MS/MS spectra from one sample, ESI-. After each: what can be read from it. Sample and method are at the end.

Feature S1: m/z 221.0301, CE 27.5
- Main peaks, >10%: 59.0138 [C2H3O2- (C5H6O6 lost)], 72.9930 [C2HO3- (C5H8O5 lost)], 87.0450 [C4H7O2- (C3H2O6 lost)], 101.0242 [C4H5O3- (C3H4O5 lost)], 115.0399 [C5H7O3- (C2H2O5 lost)], 129.0191 [C5H5O4- (C2H4O4 lost)], 131.0348 [C5H7O4- (C2H2O4 lost)], 145.0141 [C5H5O5- (C2H4O3 lost)], 203.0196 [C7H7O7- (H2O lost)], 221.0301 [C7H9O8- precursor]
- Other peaks, <10%: 57.0345 [C3H5O- (C4H4O7 lost)], 69.0344 [C4H5O- (C3H4O7 lost)], 85.0294 [C4H5O2- (C3H4O6 lost)], 97.0292 [C5H5O2- (C2H4O6 lost)], 99.0085 [C4H3O3- (C3H6O5 lost)], 113.0245 [C5H5O3- (C2H4O5 lost)], 147.0297 [C5H7O5- (C2H2O3 lost)], 159.0297 [C6H7O5- (CH2O3 lost)]
Result: Likely formula C7H10O8 ([M-H]-, ion C7H9O8-). Confidence 1.00.
Possible structures for C7H10O8 [M-H]- (probability): 1,2-dihydroxybutane-1,2,4-tricarboxylic acid, O=C(O)CCC(O)(C(=O)O)C(O)C(=O)O (in silico): 0.10; none of these: 0.90

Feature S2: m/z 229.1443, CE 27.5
- Main peaks, >10%: 169.1230 [C10H17O2- (C2H4O2 lost)], 211.1343 [C12H19O3- (H2O lost)], 229.1443 [C12H21O4- precursor]
- Other peaks, <10%: 59.0137 [C2H3O2- (C10H18O2 lost)], 79.0276, 122.1290, 125.0966 [C8H13O- (C4H8O3 lost)], 159.0841, 181.1231 [C11H17O2- (CH4O2 lost)], 183.1391 [C11H19O2- (CH2O2 lost)], 193.1232 [C12H17O2- (2 H2O lost)], 199.1339 [C11H19O3- (CH2O lost)], 227.1278
Result: Ion formula C12H21O4-; adduct and structure open. Confidence 1.00.

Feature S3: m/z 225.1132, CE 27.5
- Main peaks, >10%: 181.1236 [C11H17O2- (CO2 lost)], 207.1025 [C12H15O3- (H2O lost)], 225.1134 [C12H17O4- precursor]
- Other peaks, <10%: 62.0056, 124.0413, 143.1099, 163.1133 [C11H15O- (CH2O3 lost)], 178.8335, 199.8820
Result: Ion formula C12H17O4-; adduct and structure open. Confidence 1.00.

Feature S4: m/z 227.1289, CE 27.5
- Main peaks, >10%: 209.1183 [C12H17O3- (H2O lost)]
- Other peaks, <10%: 80.0266, 83.0502 [C5H7O- (C7H12O3 lost)], 84.0217, 163.1130 [C11H15O- (CH2O2 + H2O lost)], 165.1278 [C11H17O- (CH2O3 lost)], 227.1290 [C12H19O4- precursor]
Result: Ion formula C12H19O4-; adduct and structure open. Confidence 1.00.

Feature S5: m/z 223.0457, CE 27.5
- Main peaks, >10%: 57.0344 [C3H5O- (C4H6O7 lost)], 59.0138 [C2H3O2- (C5H8O6 lost)], 71.0137 [C3H3O2- (C4H8O6 lost)], 85.0293 [C4H5O2- (C3H6O6 lost)], 101.0243 [C4H5O3- (C3H6O5 lost)], 111.0087 [C5H3O3- (C2H8O5 lost)], 129.0195 [C5H5O4- (C2H6O4 lost)], 205.0355 [C7H9O7- (H2O lost)], 223.0461 [C7H11O8- precursor]
- Other peaks, <10%: 72.9929, 75.0086, 83.0138 [C4H3O2- (C3H8O6 lost)], 147.0300 [C5H7O5- (C2H4O3 lost)], 149.8456
Result: Likely formula C7H12O8 ([M-H]-, ion C7H11O8-). Likely class: Organooxygen compounds. Confidence 0.99.
Possible structures for C7H12O8 [M-H]- (probability): 2,3,5-trihydroxy-4-methoxyhexanedioic acid, COC(C(O)C(=O)O)C(O)C(O)C(=O)O: 0.40; 2,3,5,6-tetrahydroxyheptanedioic acid, O=C(O)C(O)C(O)CC(O)C(O)C(=O)O: 0.05; 2,3,4,5-tetrahydroxy-3-methylhexanedioic acid, CC(O)(C(O)C(=O)O)C(O)C(O)C(=O)O: 0.04; 2,3,4,5-tetrahydroxy-2-methylhexanedioic acid, CC(O)(C(=O)O)C(O)C(O)C(O)C(=O)O: 0.03; none of these: 0.48

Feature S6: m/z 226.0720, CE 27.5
- Main peaks, >10%: 71.0136 [C3H3O2- (C7H9NO3 lost)], 110.0610 [C6H8NO- (C4H4O4 lost)], 111.0451 [C6H7O2- (C4H5NO3 lost)], 115.0035 [C4H3O4- (C6H9NO lost)], 138.0559 [C7H8NO2- (C3H4O3 lost)], 138.0923 [C8H12NO- (C2O4 lost)], 164.0715 [C9H10NO2- (CH2O3 lost)], 182.0819 [C9H12NO3- (CO2 lost)], 226.0718 [C10H12NO5- precursor]
- Other peaks, <10%: 136.0766, 138.0277, 140.0714 [C7H10NO2- (C3H2O3 lost)], 178.0872, 196.0980, 208.0613
Result: Likely formula C10H13NO5 ([M-H]-, ion C10H12NO5-). Confidence 0.97.
Possible structures for C10H13NO5 [M-H]- (probability): 2-[[(2E,4E)-hexa-2,4-dienoyl]amino]butanedioic acid, CC=CC=CC(=O)NC(CC(=O)O)C(=O)O: 0.30; 2-(cyclopent-3-ene-1-carbonylamino)butanedioic acid, O=C(O)CC(NC(=O)C1CC=CC1)C(=O)O: 0.16; none of these: 0.54

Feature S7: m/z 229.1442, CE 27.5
- Main peaks, >10%: 211.1342 [C12H19O3- (H2O lost)], 229.1443 [C12H21O4- precursor]
- Other peaks, <10%: 60.0577, 89.0282, 91.8940, 98.0224, 127.1127 [C8H15O- (C4H6O3 lost)], 155.1444 [C10H19O- (C2H2O3 lost)], 163.1125 [C11H15O- (CH6O3 lost)], 165.1288 [C11H17O- (CH2O2 + H2O lost)], 167.1436 [C11H19O- (CH2O3 lost)], 171.1025 [C9H15O3- (C3H6O lost)], 174.0024, 183.1382, 209.1181
Result: Ion formula C12H21O4-; adduct and structure open. Confidence 1.00.

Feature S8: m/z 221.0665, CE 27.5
- Main peaks, >10%: 59.0137 [C2H3O2- (C6H10O5 lost)], 71.0137 [C3H3O2- (C5H10O5 lost)], 73.0293 [C3H5O2- (C5H8O5 lost)], 101.0242 [C4H5O3- (C4H8O4 lost)], 113.0242 [C5H5O3- (C3H8O4 lost)], 115.0399 [C5H7O3- (C3H6O4 lost)], 131.0349 [C5H7O4- (C3H6O3 lost)], 133.0692, 145.0143, 203.0201
- Other peaks, <10%: 69.0344, 72.9930 [C2HO3- (C6H12O4 lost)], 83.0137 [C4H3O2- (C4H10O5 lost)], 85.0294 [C4H5O2- (C4H8O5 lost)], 87.0449, 89.0242 [C3H5O3- (C5H8O4 lost)], 97.0295 [C5H5O2- (C3H8O5 lost)], 129.0194
Result: Level 3: related to the [M+HCOO]- ion of Rhamnose, CC(O)C(O)C(O)C(O)C=O, with +C (+12.0000 Da). So [M+HCOO]- of C7H12O5. The formula is firmer than the structure.

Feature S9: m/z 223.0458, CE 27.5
- Main peaks, >10%: 57.0345 [C3H5O- (C4H6O7 lost)], 71.0137 [C3H3O2- (C4H8O6 lost)], 85.0293 [C4H5O2- (C3H6O6 lost)], 101.0243 [C4H5O3- (C3H6O5 lost)], 111.0086 [C5H3O3- (C2H8O5 lost)], 129.0193 [C5H5O4- (C2H6O4 lost)], 205.0354 [C7H9O7- (H2O lost)], 223.0454 [C7H11O8- precursor]
- Other peaks, <10%: 55.0187, 59.0138 [C2H3O2- (C5H8O6 lost)], 75.0088, 83.0137 [C4H3O2- (C3H8O6 lost)], 87.0086, 147.0296 [C5H7O5- (C2H4O3 lost)], 149.0238, 164.0478, 193.0139, 208.0375
Result: Likely formula C7H12O8 ([M-H]-, ion C7H11O8-). Confidence 0.98.
Possible structures for C7H12O8 [M-H]- (probability): 2,3,5-trihydroxy-4-methoxyhexanedioic acid, COC(C(O)C(=O)O)C(O)C(O)C(=O)O: 0.40; 2,3,5,6-tetrahydroxyheptanedioic acid, O=C(O)C(O)C(O)CC(O)C(O)C(=O)O: 0.05; 2,3,4,5-tetrahydroxy-3-methylhexanedioic acid, CC(O)(C(O)C(=O)O)C(O)C(O)C(=O)O: 0.04; 2,3,4,5-tetrahydroxy-2-methylhexanedioic acid, CC(O)(C(=O)O)C(O)C(O)C(O)C(=O)O: 0.03; none of these: 0.48

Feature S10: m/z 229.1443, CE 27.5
- Main peaks, >10%: 99.0085 [C4H3O3- (C8H18O lost)], 139.1128 [C9H15O- (C3H6O3 lost)], 165.1281 [C11H17O- (CH2O2 + H2O lost)], 229.1443 [C12H21O4- precursor]
- Other peaks, <10%: 71.0137 [C3H3O2- (C9H18O2 lost)], 72.9929 [C2HO3- (C10H20O lost)], 116.9284, 149.1334, 193.1234 [C12H17O2- (2 H2O lost)]
Result: Ion formula C12H21O4-; adduct and structure open. Confidence 0.99.

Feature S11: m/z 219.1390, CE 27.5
- Main peaks, >10%: 135.0817 [C9H11O- (C5H8O lost)], 137.0970 [C9H13O- (C5H6O lost)], 160.0894 [C11H12O-•], 177.1285 [C12H17O- (C2H2O lost)], 189.1284 [C13H17O- (CH2O lost)], 201.1286 [C14H17O- (H2O lost)], 204.1151 [C13H16O2-•], 219.1389 [C14H19O2- precursor]
- Other peaks, <10%: 57.0343 [C3H5O- (C11H14O lost)], 120.0578, 145.0656 [C10H9O- (C4H10O lost)], 149.0970 [C10H13O- (C4H6O lost)], 161.0972 [C11H13O- (C3H6O lost)], 163.0767 [C10H11O2- (C4H8 lost)], 175.1120, 185.0966, 191.1441
Result: Ion formula C14H19O2-; adduct and structure open. Confidence 1.00.

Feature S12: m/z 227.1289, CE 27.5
- Main peaks, >10%: 165.1285 [C11H17O- (CH2O3 lost)], 183.1390 [C11H19O2- (CO2 lost)], 227.1287 [C12H19O4- precursor]
- Other peaks, <10%: 55.0619, 134.9166, 161.0312, 208.9339, 209.1187
Result: Ion formula C12H19O4-; adduct and structure open. Likely class: Fatty Acyls. Confidence 1.00.

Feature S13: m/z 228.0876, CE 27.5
- Main peaks, >10%: 88.0403 [C3H6NO2- (C7H8O3 lost)], 115.0034 [C4H3O4- (C6H11NO lost)], 132.0302 [C4H6NO4- (C6H8O lost)], 228.0881 [C10H14NO5- precursor]
- Other peaks, <10%: 71.0137 [C3H3O2- (C7H11NO3 lost)], 113.0609 [C6H9O2- (C4H5NO3 lost)], 114.0193 [C4H4NO3- (C6H10O2 lost)]
Result: Likely formula C10H15NO5 ([M-H]-, ion C10H14NO5-). Likely class: Carboxylic acids and derivatives. Confidence 1.00.
Possible structures for C10H15NO5 [M-H]- (probability): CCC=CCC(=O)NC(CC(=O)O)C(=O)O (in silico): 0.16; CC(C)=CCC(=O)NC(CC(=O)O)C(=O)O (in silico): 0.04; none of these: 0.80

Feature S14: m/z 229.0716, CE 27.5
- Main peaks, >10%: 78.9591, 83.0501 [C5H7O- (C5H6O5 lost)], 87.0085 [C3H3O3- (C7H10O3 lost)], 96.9694, 109.0655 [C7H9O- (C3H4O5 lost)], 111.0815 [C7H11O- (C3H2O5 lost)], 113.0971 [C7H13O- (C3O5 lost)], 121.0657 [C8H9O- (C2H4O5 lost)], 123.0814 [C8H11O- (C2H2O5 lost)], 139.0764 [C8H11O2- (C2H2O4 lost)], 141.0919 [C8H13O2- (C2O4 lost)], 143.0715 [C7H11O3- (C3H2O3 lost)], 167.0707 [C9H11O3- (CH2O3 lost)], 185.0820 [C9H13O4- (CO2 lost)], 229.0713 [C10H13O6- precursor]
- Other peaks, <10%: 59.0138 [C2H3O2- (C8H10O4 lost)], 125.0607 [C7H9O2- (C3H4O4 lost)], 187.0612 [C8H11O5- (C2H2O lost)]
Result: Likely formula C10H14O6 ([M-H]-, ion C10H13O6-). Confidence 0.97.

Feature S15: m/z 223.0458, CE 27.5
- Main peaks, >10%: 57.0345 [C3H5O- (C4H6O7 lost)], 59.0139 [C2H3O2- (C5H8O6 lost)], 85.0294 [C4H5O2- (C3H6O6 lost)], 111.0087 [C5H3O3- (C2H8O5 lost)], 129.0192 [C5H5O4- (C2H6O4 lost)], 205.0354 [C7H9O7- (H2O lost)], 223.0461 [C7H11O8- precursor]
- Other peaks, <10%: 71.0137 [C3H3O2- (C4H8O6 lost)], 73.0294, 75.0087 [C2H3O3- (C5H8O5 lost)], 83.0138 [C4H3O2- (C3H8O6 lost)], 87.0087 [C3H3O3- (C4H8O5 lost)], 101.0243 [C4H5O3- (C3H6O5 lost)], 147.0296 [C5H7O5- (C2H4O3 lost)], 187.0239
Result: Likely formula C7H12O8 ([M-H]-, ion C7H11O8-). Confidence 1.00.
Possible structures for C7H12O8 [M-H]- (probability): 2,3,5-trihydroxy-4-methoxyhexanedioic acid, COC(C(O)C(=O)O)C(O)C(O)C(=O)O: 0.40; 2,3,5,6-tetrahydroxyheptanedioic acid, O=C(O)C(O)C(O)CC(O)C(O)C(=O)O: 0.05; 2,3,4,5-tetrahydroxy-3-methylhexanedioic acid, CC(O)(C(O)C(=O)O)C(O)C(O)C(=O)O: 0.04; 2,3,4,5-tetrahydroxy-2-methylhexanedioic acid, CC(O)(C(=O)O)C(O)C(O)C(O)C(=O)O: 0.03; none of these: 0.48

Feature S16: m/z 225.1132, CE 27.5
- Main peaks, >10%: 181.1234 [C11H17O2- (CO2 lost)], 207.1026 [C12H15O3- (H2O lost)], 225.1131 [C12H17O4- precursor]
- Other peaks, <10%: 54.9235, 56.9030, 87.9985, 97.0296 [C5H5O2- (C7H12O2 lost)], 99.0084, 115.8982, 163.1131 [C11H15O- (CH2O3 lost)], 167.7980
Result: Ion formula C12H17O4-; adduct and structure open. Confidence 1.00.

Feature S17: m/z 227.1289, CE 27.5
- Main peaks, >10%: 59.0138 [C2H3O2- (C10H16O2 lost)], 209.1185 [C12H17O3- (H2O lost)], 227.1287 [C12H19O4- precursor]
- Other peaks, <10%: 83.0503, 139.1121, 163.1129, 183.1030
Result: Ion formula C12H19O4-; adduct and structure open. Confidence 1.00.

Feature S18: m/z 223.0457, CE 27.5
- Main peaks, >10%: 57.0345 [C3H5O- (C4H6O7 lost)], 59.0137 [C2H3O2- (C5H8O6 lost)], 85.0294 [C4H5O2- (C3H6O6 lost)], 101.0242 [C4H5O3- (C3H6O5 lost)], 111.0086 [C5H3O3- (C2H8O5 lost)], 129.0193 [C5H5O4- (C2H6O4 lost)], 205.0352 [C7H9O7- (H2O lost)], 223.0459 [C7H11O8- precursor]
- Other peaks, <10%: 71.0138 [C3H3O2- (C4H8O6 lost)], 72.9929, 75.0086 [C2H3O3- (C5H8O5 lost)], 83.0138 [C4H3O2- (C3H8O6 lost)], 147.0296 [C5H7O5- (C2H4O3 lost)], 187.0248
Result: Likely formula C7H12O8 ([M-H]-, ion C7H11O8-). Likely class: Organooxygen compounds. Confidence 1.00.
Possible structures for C7H12O8 [M-H]- (probability): 2,3,5-trihydroxy-4-methoxyhexanedioic acid, COC(C(O)C(=O)O)C(O)C(O)C(=O)O: 0.40; 2,3,5,6-tetrahydroxyheptanedioic acid, O=C(O)C(O)C(O)CC(O)C(O)C(=O)O: 0.05; 2,3,4,5-tetrahydroxy-3-methylhexanedioic acid, CC(O)(C(O)C(=O)O)C(O)C(O)C(=O)O: 0.04; 2,3,4,5-tetrahydroxy-2-methylhexanedioic acid, CC(O)(C(=O)O)C(O)C(O)C(O)C(=O)O: 0.03; none of these: 0.48

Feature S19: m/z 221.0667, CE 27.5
- Main peaks, >10%: 59.0138 [C2H3O2- (C6H10O5 lost)], 71.0137 [C3H3O2- (C5H10O5 lost)], 73.0294 [C3H5O2- (C5H8O5 lost)], 83.0138 [C4H3O2- (C4H10O5 lost)], 101.0242 [C4H5O3- (C4H8O4 lost)], 113.0243 [C5H5O3- (C3H8O4 lost)]
- Other peaks, <10%: 85.0295 [C4H5O2- (C4H8O5 lost)], 89.0243 [C3H5O3- (C5H8O4 lost)], 131.0347 [C5H7O4- (C3H6O3 lost)]
Result: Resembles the [M+HCOO]- spectrum of Rhamnose (CC(O)C(O)C(O)C(O)C=O, m/z 209.0667); the precursor differs by +C. That gives C7H12O5 ([M+HCOO]-). The formula is firmer than the structure.

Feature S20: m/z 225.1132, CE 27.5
- Main peaks, >10%: 163.1129 [C11H15O- (CH2O3 lost)], 178.8339, 181.1231 [C11H17O2- (CO2 lost)], 207.1025 [C12H15O3- (H2O lost)], 225.1130 [C12H17O4- precursor]
- Other peaks, <10%: 59.0138, 67.9086, 97.0291 [C5H5O2- (C7H12O2 lost)], 109.0658 [C7H9O- (C5H8O3 lost)], 110.0372, 181.1592, 217.1808
Result: Ion formula C12H17O4-; adduct and structure open. Confidence 1.00.

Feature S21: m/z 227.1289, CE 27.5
- Main peaks, >10%: 97.0659 [C6H9O- (C6H10O3 lost)], 151.1126 [C10H15O- (C2H4O3 lost)], 195.1023 [C11H15O3- (CH4O lost)], 209.1182 [C12H17O3- (H2O lost)], 227.1287 [C12H19O4- precursor]
- Other peaks, <10%: 57.0345, 70.9231, 71.0496, 82.9571, 83.0502 [C5H7O- (C7H12O3 lost)], 95.0508, 131.8884, 183.1391 [C11H19O2- (CO2 lost)], 199.1342 [C11H19O3- (CO lost)], 208.9361
Result: Ion formula C12H19O4-; adduct and structure open. Confidence 0.99.

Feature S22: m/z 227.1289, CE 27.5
- Main peaks, >10%: 199.1342 [C11H19O3- (CO lost)], 209.1181 [C12H17O3- (H2O lost)], 227.1290 [C12H19O4- precursor]
- Other peaks, <10%: 58.0059, 60.8890, 97.0655 [C6H9O- (C6H10O3 lost)], 165.1286 [C11H17O- (CH2O3 lost)], 181.1243 [C11H17O2- (CH2O2 lost)], 199.0047
Result: Ion formula C12H19O4-; adduct and structure open. Confidence 1.00.

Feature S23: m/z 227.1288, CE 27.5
- Main peaks, >10%: 209.1182 [C12H17O3- (H2O lost)]
- Other peaks, <10%: 59.0138 [C2H3O2- (C10H16O2 lost)], 81.0345, 83.0501 [C5H7O- (C7H12O3 lost)], 84.0215, 139.1127, 163.1124 [C11H15O- (CH2O2 + H2O lost)], 165.1278, 191.1075, 227.1292 [C12H19O4- precursor]
Result: Ion formula C12H19O4-; adduct and structure open. Confidence 1.00.

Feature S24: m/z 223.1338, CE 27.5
- Main peaks, >10%: 179.1436 [C12H19O- (CO2 lost)], 195.1395 [C12H19O2- (CO lost)], 205.1234 [C13H17O2- (H2O lost)], 223.1339 [C13H19O3- precursor]
- Other peaks, <10%: 59.0137 [C2H3O2- (C11H16O lost)], 67.9566, 69.0344 [C4H5O- (C9H14O2 lost)], 71.0143 [C3H3O2- (C10H16O lost)], 71.0186, 71.9397, 90.0517, 93.0139, 108.0583, 152.8625, 156.8435, 167.1074 [C10H15O2- (C3H4O lost)], 179.1086 [C11H15O2- (C2H4O lost)]
Result: Ion formula C13H19O3-; adduct and structure open. Likely class: Fatty Acyls. Confidence 1.00.

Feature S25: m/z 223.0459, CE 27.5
- Main peaks, >10%: 57.0345 [C3H5O- (C4H6O7 lost)], 83.0138 [C4H3O2- (C3H8O6 lost)], 85.0294 [C4H5O2- (C3H6O6 lost)], 101.0243 [C4H5O3- (C3H6O5 lost)], 111.0087 [C5H3O3- (C2H8O5 lost)], 129.0193 [C5H5O4- (C2H6O4 lost)], 205.0353 [C7H9O7- (H2O lost)], 223.0457 [C7H11O8- precursor]
- Other peaks, <10%: 55.0188, 59.0137 [C2H3O2- (C5H8O6 lost)], 71.0137 [C3H3O2- (C4H8O6 lost)], 75.0087 [C2H3O3- (C5H8O5 lost)], 147.0297 [C5H7O5- (C2H4O3 lost)], 187.0252
Result: Likely formula C7H12O8 ([M-H]-, ion C7H11O8-). Confidence 1.00.
Possible structures for C7H12O8 [M-H]- (probability): 2,3,5-trihydroxy-4-methoxyhexanedioic acid, COC(C(O)C(=O)O)C(O)C(O)C(=O)O: 0.40; 2,3,5,6-tetrahydroxyheptanedioic acid, O=C(O)C(O)C(O)CC(O)C(O)C(=O)O: 0.05; 2,3,4,5-tetrahydroxy-3-methylhexanedioic acid, CC(O)(C(O)C(=O)O)C(O)C(O)C(=O)O: 0.04; 2,3,4,5-tetrahydroxy-2-methylhexanedioic acid, CC(O)(C(=O)O)C(O)C(O)C(O)C(=O)O: 0.03; none of these: 0.48

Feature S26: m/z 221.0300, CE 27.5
- Main peaks, >10%: 59.0137 [C2H3O2- (C5H6O6 lost)], 72.9930 [C2HO3- (C5H8O5 lost)], 87.0449 [C4H7O2- (C3H2O6 lost)], 101.0243 [C4H5O3- (C3H4O5 lost)], 113.0242 [C5H5O3- (C2H4O5 lost)], 115.0400 [C5H7O3- (C2H2O5 lost)], 129.0192 [C5H5O4- (C2H4O4 lost)], 131.0349 [C5H7O4- (C2H2O4 lost)], 145.0143 [C5H5O5- (C2H4O3 lost)], 147.0299 [C5H7O5- (C2H2O3 lost)], 203.0200 [C7H7O7- (H2O lost)], 221.0299 [C7H9O8- precursor]
- Other peaks, <10%: 57.0343, 71.0502 [C4H7O- (C3H2O7 lost)], 73.0294 [C3H5O2- (C4H4O6 lost)], 85.0295 [C4H5O2- (C3H4O6 lost)], 97.0289 [C5H5O2- (C2H4O6 lost)], 159.0294 [C6H7O5- (CH2O3 lost)]
Result: Likely formula C7H10O8 ([M-H]-, ion C7H9O8-). Likely class: Carboxylic acids and derivatives. Confidence 1.00.
Possible structures for C7H10O8 [M-H]- (probability): 1,2-dihydroxybutane-1,2,4-tricarboxylic acid, O=C(O)CCC(O)(C(=O)O)C(O)C(=O)O (in silico): 0.10; none of these: 0.90

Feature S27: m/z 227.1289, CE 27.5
- Main peaks, >10%: 165.1281 [C11H17O- (CH2O3 lost)], 183.1389 [C11H19O2- (CO2 lost)], 227.1282 [C12H19O4- precursor]
- Other peaks, <10%: 59.8919, 61.9850, 108.8576, 208.9338
Result: Ion formula C12H19O4-; adduct and structure open. Confidence 1.00.

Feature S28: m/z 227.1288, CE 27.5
- Main peaks, >10%: 83.0501 [C5H7O- (C7H12O3 lost)], 151.1132 [C10H15O- (C2H4O3 lost)], 183.1389 [C11H19O2- (CO2 lost)], 195.1032 [C11H15O3- (CH4O lost)], 209.1184 [C12H17O3- (H2O lost)], 227.1290 [C12H19O4- precursor]
- Other peaks, <10%: 59.0137 [C2H3O2- (C10H16O2 lost)], 67.9595, 80.0267, 97.0654 [C6H9O- (C6H10O3 lost)], 98.0009 [C4H2O3-•], 163.1122, 165.1278 [C11H17O- (CH2O3 lost)], 208.9334, 213.1135 [C11H17O4- (CH2 lost)]
Result: Ion formula C12H19O4-; adduct and structure open. Confidence 1.00.

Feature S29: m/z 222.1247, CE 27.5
- Main peaks, >10%: 58.0410, 82.0661 [C5H8N- (C6H8N2O2 lost)], 110.0721 [C5H8N3- (C6H8O2 lost)], 124.0878 [C6H10N3- (C5H6O2 lost)], 136.1128 [C9H14N- (C2H2N2O2 lost)], 222.1246 [C11H16N3O2- precursor]
- Other peaks, <10%: 81.0459 [C4H5N2- (C7H11NO2 lost)], 114.9256, 124.1130 [C8H14N- (C3H2N2O2 lost)], 139.0764 [C8H11O2- (C3H5N3 lost)], 178.1350 [C10H16N3- (CO2 lost)]
Result: Likely formula C11H17N3O2 ([M-H]-, ion C11H16N3O2-). Confidence 0.98.
Possible structures for C11H17N3O2 [M-H]- (probability): CC(C)=CC1CC(C(=O)O)C2CNC(=N)N12: 0.36; none of these: 0.64

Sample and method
Species named by the depositors: Selaginella moellendorffii
MS platform: Q Exactive
Title: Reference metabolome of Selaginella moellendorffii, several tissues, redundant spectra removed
